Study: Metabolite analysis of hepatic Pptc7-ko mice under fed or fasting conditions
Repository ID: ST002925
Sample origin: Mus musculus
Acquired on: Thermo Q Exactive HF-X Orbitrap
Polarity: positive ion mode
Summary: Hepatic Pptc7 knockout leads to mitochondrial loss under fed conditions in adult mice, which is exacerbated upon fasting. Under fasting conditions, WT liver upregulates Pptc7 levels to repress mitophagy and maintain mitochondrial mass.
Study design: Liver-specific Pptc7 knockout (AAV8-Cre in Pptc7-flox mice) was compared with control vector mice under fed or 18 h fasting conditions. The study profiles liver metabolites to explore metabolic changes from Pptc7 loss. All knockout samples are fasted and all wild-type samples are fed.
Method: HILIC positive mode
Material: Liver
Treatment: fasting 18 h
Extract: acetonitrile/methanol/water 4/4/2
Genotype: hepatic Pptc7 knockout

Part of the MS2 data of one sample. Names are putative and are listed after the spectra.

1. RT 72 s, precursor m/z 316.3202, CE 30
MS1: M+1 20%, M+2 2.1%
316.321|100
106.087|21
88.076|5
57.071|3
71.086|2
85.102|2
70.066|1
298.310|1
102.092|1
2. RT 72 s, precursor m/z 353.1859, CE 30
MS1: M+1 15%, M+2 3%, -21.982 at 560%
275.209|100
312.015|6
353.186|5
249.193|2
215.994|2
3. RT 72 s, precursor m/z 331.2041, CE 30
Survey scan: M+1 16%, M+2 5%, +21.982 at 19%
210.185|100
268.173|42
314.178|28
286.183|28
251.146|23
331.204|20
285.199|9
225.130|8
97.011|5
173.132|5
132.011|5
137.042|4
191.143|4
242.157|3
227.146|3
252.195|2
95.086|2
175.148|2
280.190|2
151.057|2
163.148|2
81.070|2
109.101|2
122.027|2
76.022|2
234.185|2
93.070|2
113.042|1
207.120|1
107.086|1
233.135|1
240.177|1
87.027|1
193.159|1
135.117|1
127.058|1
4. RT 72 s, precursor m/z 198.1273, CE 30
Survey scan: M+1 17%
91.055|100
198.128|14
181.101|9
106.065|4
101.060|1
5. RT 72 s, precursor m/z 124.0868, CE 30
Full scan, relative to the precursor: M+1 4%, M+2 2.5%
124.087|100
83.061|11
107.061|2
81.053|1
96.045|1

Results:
1 (316.3202): The ion is C19H42NO2+.
2 (353.1859): The ion is C16H30N2NaO3S+. This ion alone may not settle the call.
3 (331.2041): The ion is C16H31N2O3S+. Class: Carboxylic acids and derivatives.
4 (198.1273): The ion is C14H16N+. Class: Benzene and substituted derivatives.
5 (124.0868): The ion is C6H10N3+.
